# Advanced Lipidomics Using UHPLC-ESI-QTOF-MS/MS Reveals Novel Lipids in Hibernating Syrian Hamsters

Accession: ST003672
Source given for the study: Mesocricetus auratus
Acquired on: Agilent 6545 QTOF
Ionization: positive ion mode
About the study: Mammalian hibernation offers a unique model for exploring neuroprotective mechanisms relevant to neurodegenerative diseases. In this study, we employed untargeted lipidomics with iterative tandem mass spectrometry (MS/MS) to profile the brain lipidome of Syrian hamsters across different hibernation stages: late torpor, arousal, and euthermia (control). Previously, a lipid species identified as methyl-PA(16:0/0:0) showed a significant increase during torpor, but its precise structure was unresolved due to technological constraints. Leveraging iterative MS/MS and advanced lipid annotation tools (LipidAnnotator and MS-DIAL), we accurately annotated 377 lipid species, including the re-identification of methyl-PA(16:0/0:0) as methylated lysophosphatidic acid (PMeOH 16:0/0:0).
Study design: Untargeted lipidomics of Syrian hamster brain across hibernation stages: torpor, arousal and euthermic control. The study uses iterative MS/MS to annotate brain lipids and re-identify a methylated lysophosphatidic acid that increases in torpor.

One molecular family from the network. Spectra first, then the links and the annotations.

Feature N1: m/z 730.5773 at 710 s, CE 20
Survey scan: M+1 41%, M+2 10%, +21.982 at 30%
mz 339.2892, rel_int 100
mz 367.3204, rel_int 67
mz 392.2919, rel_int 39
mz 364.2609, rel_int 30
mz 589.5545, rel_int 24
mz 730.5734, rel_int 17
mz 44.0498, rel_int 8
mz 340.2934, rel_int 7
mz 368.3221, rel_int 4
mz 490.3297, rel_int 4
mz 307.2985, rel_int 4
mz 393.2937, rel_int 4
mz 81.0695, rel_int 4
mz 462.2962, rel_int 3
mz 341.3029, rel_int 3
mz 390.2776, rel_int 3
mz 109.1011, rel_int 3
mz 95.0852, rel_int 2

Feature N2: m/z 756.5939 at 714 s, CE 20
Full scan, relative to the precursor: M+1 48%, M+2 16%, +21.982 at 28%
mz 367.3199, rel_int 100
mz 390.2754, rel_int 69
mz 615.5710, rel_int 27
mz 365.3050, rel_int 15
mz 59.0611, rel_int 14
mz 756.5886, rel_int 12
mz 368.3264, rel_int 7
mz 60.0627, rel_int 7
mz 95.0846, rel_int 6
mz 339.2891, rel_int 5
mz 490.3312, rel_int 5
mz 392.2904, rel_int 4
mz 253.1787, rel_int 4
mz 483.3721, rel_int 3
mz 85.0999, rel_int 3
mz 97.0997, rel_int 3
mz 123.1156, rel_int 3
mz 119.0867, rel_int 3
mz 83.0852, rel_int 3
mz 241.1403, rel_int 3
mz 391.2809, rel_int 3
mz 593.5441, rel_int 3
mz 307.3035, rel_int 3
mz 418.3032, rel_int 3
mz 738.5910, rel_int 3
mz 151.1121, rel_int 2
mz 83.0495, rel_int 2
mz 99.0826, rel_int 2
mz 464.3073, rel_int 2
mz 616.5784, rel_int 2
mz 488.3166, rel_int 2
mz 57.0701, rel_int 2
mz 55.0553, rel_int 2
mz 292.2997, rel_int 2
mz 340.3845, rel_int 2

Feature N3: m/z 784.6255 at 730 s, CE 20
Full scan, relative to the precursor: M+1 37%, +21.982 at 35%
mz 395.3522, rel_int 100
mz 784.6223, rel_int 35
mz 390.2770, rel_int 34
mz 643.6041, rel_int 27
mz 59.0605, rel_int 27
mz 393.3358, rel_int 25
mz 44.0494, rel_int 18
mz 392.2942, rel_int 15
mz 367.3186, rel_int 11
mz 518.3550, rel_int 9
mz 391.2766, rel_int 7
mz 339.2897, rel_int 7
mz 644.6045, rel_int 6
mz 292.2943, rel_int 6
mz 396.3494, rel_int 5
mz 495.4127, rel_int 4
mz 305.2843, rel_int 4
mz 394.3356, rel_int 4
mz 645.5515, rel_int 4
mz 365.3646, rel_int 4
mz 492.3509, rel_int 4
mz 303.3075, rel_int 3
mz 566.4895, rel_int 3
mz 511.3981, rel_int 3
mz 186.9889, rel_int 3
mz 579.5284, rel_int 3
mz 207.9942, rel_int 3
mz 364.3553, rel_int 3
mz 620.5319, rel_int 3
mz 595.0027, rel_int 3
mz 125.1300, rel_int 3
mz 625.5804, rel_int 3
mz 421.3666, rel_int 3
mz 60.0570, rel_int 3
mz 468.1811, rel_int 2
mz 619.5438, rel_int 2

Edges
N3 - N2: 28.0316 (+C2H4)
N2 - N1: 26.0167 (+C2H2)

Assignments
N3: Likely formula C45H86NO7P ([M+H]+, ion C45H87NO7P+).
N2: Peaks explained: 615.5710 C41H75O3+, 390.2754 C20H41NO4P+, 367.3199 C23H43O3+, 365.3050 C23H41O3+. Likely formula C43H82NO7P ([M+H]+, ion C43H83NO7P+). (p = 0.92)
N1: Composition C41H81NO7P+; not identified further.
